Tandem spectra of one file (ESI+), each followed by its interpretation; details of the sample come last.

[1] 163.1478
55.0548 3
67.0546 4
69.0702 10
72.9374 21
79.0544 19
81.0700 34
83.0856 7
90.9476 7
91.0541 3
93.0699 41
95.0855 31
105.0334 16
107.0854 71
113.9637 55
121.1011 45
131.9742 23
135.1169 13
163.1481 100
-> Ion formula C12H19+; adduct and structure open. Confidence 0.99. tR 418 s.

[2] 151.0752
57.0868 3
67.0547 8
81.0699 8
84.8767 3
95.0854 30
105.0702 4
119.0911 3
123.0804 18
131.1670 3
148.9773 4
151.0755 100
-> Assigned ions: 123.0804 C8H11O+, 95.0854 C7H11+. Ion formula C9H11O2+; adduct and structure open. Confidence 1.00. tR 392 s.

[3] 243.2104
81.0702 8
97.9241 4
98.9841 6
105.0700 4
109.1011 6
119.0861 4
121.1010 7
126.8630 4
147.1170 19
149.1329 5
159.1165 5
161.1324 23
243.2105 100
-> Fragment formulas: 161.1324 C12H17+, 147.1170 C11H15+, 81.0702 C6H9+. Ion formula C18H27+; adduct and structure open. Confidence 0.98. tR 374 s.
Chance of each structure: CC12CC=C3C4=C(CCCC4)CCC3C1CCC2 as [M+H]+, p=20%; 2,14-dimethyltetracyclo[8.6.0.02,7.011,14]hexadec-7-en-5-ol, CC12CCC1C1CC=C3CC(O)CCC3(C)C1CC2 as [M+H-H2O]+, p=6%; CC12CCC3C4CCC(O)CC4CCC3C1CCC2O as [M+H-2H2O]+, p=6%; other, p=68%

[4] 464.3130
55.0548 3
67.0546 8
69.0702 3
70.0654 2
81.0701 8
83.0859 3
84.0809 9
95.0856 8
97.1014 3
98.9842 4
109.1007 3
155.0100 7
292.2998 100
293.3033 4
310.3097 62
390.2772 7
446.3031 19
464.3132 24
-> Assigned ions: 446.3031 C23H45NO5P+, 310.3097 C20H40NO+, 292.2998 C20H38N+. C23H47NO6P+; most likely C23H46NO6P as [M+H]+. No structure assigned. Class: Glycerophospholipids. Confidence 0.97. tR 390 s.
Chance of each structure for C23H46NO6P [M+H]+: CCCCCC=CCC=CCCCCCCCCNCCOP(=O)(O)OCC(O)CO (in silico), p=13%; other, p=87%

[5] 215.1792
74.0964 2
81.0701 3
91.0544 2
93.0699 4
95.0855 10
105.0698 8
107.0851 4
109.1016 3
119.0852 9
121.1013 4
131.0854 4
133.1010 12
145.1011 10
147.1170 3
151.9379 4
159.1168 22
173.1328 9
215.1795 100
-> Ion formula C16H23+; adduct and structure open. Confidence 1.00. tR 344 s.

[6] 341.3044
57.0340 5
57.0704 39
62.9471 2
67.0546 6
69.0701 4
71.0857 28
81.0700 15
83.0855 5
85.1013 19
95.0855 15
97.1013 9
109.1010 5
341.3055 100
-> Fragments: 85.1013 C6H13+, 81.0700 C6H9+, 71.0857 C5H11+, 57.0704 C4H9+. Ion formula C21H41O3+; adduct and structure open. Class: Glycerolipids. Possibly formed in the source. Confidence 1.00. tR 403 s.

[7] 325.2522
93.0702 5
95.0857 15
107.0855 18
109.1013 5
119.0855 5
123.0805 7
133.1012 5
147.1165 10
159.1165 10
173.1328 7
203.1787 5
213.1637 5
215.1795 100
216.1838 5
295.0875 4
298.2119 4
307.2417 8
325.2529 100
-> Ion formula C23H33O+; adduct and structure open. Confidence 0.99. tR 323 s.

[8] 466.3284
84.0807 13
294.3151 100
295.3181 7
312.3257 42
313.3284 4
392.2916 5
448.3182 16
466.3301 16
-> C23H49NO6P+; most likely C23H48NO6P as [M+H]+. No structure assigned. Class: Glycerophospholipids. Confidence 0.96. tR 419 s.
Chance of each structure for C23H48NO6P [M+H]+: CCCCCCCCC=CCCCCCCCCNCCOP(=O)(O)OCC(O)CO (in silico), p=9%; other, p=91%

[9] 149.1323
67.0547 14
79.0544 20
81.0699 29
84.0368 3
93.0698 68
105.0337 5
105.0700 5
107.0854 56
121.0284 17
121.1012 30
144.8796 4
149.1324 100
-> Ion formula C11H17+; adduct and structure open. Confidence 1.00. tR 386 s.

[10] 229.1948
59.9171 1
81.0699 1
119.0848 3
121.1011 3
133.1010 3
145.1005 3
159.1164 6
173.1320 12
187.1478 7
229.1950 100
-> Peaks explained: 187.1478 C14H19+, 173.1320 C13H17+, 159.1164 C12H15+, 133.1010 C10H13+. Ion formula C17H25+; adduct and structure open. Confidence 1.00. tR 423 s.

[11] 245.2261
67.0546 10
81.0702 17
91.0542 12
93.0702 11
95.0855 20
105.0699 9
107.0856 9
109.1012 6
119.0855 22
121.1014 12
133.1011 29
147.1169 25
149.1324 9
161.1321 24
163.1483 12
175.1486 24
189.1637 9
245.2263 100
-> Ion formula C18H29+; adduct and structure open. Confidence 1.00. tR 394 s.

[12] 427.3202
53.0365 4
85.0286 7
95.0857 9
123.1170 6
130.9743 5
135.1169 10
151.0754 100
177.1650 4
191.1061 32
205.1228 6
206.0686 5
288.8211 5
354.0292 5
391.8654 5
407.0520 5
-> Ion formula C28H43O3+; adduct and structure open. Class: Prenol lipids. Confidence 0.97. tR 415 s.
Chance of each structure for C28H42O3 [M+H]+: 13'-Hydroxy-gamma-tocotrienol, CC(=CCCC(C)=CCCC(C)=CCCC1(C)CCc2cc(O)c(C)c(C)c2O1)CO, p=23%; CC(C)=CCCC(C)=CCCC(C)=CCCC(C)(O)CCC1=CC(=O)C(C)=C(C)C1=O, p=5%; CC(C)=CCCC(C)=CCCC(C)=CCCC1(C)CCc2c(C)c(OO)cc(C)c2O1, p=4%; CC(C)=CCCC(C)=CCCC(C)=CCCC1(C)CCc2cc(OO)c(C)c(C)c2O1, p=4%; other, p=64%

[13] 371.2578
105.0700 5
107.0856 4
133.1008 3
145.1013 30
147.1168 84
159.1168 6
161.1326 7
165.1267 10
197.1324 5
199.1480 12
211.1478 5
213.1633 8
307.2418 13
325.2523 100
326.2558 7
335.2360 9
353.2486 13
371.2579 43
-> Ion formula C24H35O3+; adduct and structure open. Class: Steroids and steroid derivatives. Confidence 1.00. tR 329 s.

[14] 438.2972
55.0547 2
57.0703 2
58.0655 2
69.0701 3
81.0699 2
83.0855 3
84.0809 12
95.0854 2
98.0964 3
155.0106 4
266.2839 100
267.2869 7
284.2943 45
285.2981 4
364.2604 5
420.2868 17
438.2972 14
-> LPE O-16:1, C21H44NO6P, [M+H]+ (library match). The chain is known only by its carbons and double bonds. (ether lysophosphatidylethanolamine). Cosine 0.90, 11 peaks. tR 381 s.

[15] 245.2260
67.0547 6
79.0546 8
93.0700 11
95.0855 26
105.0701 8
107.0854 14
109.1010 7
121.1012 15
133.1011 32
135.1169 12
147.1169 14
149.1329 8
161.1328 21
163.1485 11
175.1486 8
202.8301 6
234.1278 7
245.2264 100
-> Assigned ions: 161.1328 C12H17+, 133.1011 C10H13+, 121.1012 C9H13+, 95.0855 C7H11+. Ion formula C18H29+; adduct and structure open. Confidence 1.00. tR 360 s.

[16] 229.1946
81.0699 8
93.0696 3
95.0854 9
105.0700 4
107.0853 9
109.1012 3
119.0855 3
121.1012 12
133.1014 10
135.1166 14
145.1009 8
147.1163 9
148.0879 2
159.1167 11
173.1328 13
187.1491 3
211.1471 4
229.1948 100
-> Ion formula C17H25+; adduct and structure open. Confidence 0.99. tR 344 s.

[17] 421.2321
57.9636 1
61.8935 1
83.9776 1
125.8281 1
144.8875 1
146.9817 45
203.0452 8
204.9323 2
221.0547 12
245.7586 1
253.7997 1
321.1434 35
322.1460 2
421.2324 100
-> Main product ions: 321.1434 C12H27NaO6P+, 221.0547 C6H15NaO5P+, 146.9817 C2H5NaO4P+. C18H39NaO7P+; most likely C18H39O7P as [M+Na]+. No structure assigned. Class: Organic phosphoric acids and derivatives. Confidence 1.00. tR 393 s.
Chance of each structure for C18H39O7P [M+Na]+: Tri(butoxyethyl)phosphate, CCCCOCCOP(=O)(OCCOCCCC)OCCOCCCC, p=17%; other, p=83%

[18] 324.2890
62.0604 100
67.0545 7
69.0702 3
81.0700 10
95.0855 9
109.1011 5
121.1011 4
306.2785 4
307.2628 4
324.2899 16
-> [M+H]+ of NAE 18:2, C20H37NO2. Confidence 0.98. tR 416 s.

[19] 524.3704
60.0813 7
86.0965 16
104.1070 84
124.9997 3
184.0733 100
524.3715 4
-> Assigned ions: 184.0733 C5H15NO4P+, 104.1070 C5H14NO+, 86.0965 C5H12N+, 60.0813 C3H10N+. [M+H]+ of LPC 18:0, C26H54NO7P (rule-based lipid annotation). The spectrum gives chain length, not branching or attachment site. tR 410 s.

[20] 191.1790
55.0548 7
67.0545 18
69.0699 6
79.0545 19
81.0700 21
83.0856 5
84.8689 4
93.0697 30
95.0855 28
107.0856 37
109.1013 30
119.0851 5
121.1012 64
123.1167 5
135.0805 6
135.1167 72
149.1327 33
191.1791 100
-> Ion formula C14H23+; adduct and structure open. Confidence 1.00. tR 419 s.

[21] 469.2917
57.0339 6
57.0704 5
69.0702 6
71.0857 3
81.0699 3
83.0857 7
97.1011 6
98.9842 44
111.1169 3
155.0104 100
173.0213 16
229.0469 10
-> [M+H]+ of LPG O-16:1, C22H45O8P. Confidence 0.93. tR 395 s.

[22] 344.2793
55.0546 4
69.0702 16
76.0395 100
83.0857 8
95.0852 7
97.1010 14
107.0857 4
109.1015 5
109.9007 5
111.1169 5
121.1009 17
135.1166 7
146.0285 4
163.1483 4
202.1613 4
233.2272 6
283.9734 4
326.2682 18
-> Main product ions: 326.2682 C19H36NO3+, 121.1009 C9H13+, 76.0395 C2H6NO2+, 69.0702 C5H9+. Ion formula C19H38NO4+; adduct and structure open. Class: Carboxylic acids and derivatives. Confidence 1.00. tR 406 s.

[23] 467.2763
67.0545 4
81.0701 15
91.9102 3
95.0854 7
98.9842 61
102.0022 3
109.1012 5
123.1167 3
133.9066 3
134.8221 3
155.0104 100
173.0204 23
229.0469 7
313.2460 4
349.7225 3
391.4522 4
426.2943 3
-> C22H44O8P+; most likely C22H43O8P as [M+H]+. No structure assigned. Class: Glycerophospholipids. Confidence 0.93. tR 366 s.

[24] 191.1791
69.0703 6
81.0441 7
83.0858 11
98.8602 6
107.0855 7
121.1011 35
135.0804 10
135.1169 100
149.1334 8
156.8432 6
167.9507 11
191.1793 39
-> Ion formula C14H23+; adduct and structure open. Confidence 1.00. tR 329 s.
Chance of each structure for C14H24O [M+H-H2O]+: CC(C)=CC1(O)C2(C)CCC(C2)C1(C)C, p=8%; 2-methyl-4-(2,6,6-trimethylcyclohexen-1-yl)but-3-en-2-ol, CC1=C(C=CC(C)(C)O)C(C)(C)CCC1, p=4%; 1,2,3,3,5,6-hexamethylbicyclo[2.2.2]oct-5-en-2-ol, CC1=C(C)C2(C)CCC1C(C)(C)C2(C)O, p=3%; other, p=85%

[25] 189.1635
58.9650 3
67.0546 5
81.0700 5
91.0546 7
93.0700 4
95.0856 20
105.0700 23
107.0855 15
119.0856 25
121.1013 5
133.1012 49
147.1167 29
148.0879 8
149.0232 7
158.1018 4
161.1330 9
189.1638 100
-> Ion formula C14H21+; adduct and structure open. Confidence 1.00. tR 387 s.

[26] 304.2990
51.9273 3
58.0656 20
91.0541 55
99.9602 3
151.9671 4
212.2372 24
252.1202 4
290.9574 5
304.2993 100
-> [M]+ of C21H38N: Benzododecinium, CCCCCCCCCCCC[N+](C)(C)Cc1ccccc1, or an isomer much like it. Class: Benzene and substituted derivatives. Confidence 0.96. tR 373 s.
Chance of each structure for C21H38N [M]+: Benzododecinium, CCCCCCCCCCCC[N+](C)(C)Cc1ccccc1, p=96%; other, p=4%

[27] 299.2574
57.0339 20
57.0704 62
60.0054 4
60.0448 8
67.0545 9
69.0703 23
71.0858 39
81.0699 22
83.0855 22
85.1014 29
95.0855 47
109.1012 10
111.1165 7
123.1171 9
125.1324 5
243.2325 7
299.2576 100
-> Ion formula C18H35O3+; adduct and structure open. Class: Glycerolipids. Confidence 1.00. tR 341 s.

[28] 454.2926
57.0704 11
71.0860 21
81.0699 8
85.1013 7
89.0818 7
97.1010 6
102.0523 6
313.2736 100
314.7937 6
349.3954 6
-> LPE 16:0, C21H44NO7P, [M+H]+; lysophosphatidylethanolamine by its class-specific fragments. tR 363 s.

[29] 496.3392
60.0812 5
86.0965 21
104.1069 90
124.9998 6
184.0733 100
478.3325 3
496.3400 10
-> Fragments: 184.0733 C5H15NO4P+, 104.1069 C5H14NO+. Lipid: LPC 16:0 (C24H50NO7P, [M+H]+). tR 372 s.

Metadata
Organism: Mus musculus
Acquired on: Q Exactive
Study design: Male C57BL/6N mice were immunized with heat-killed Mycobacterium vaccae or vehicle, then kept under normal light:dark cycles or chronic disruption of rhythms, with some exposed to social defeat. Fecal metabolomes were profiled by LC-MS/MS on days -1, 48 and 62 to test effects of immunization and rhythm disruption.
Strain: C57BL/6N
Treatment: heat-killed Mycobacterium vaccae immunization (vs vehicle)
Latitude and longitude as deposited: 40.10 N, 107.25 W
Time: day 62
Method: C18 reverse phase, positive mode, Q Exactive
Material: feces
Social defeat: SD
Setting: normal light:dark cycle
Project: ONR Primary - Stool
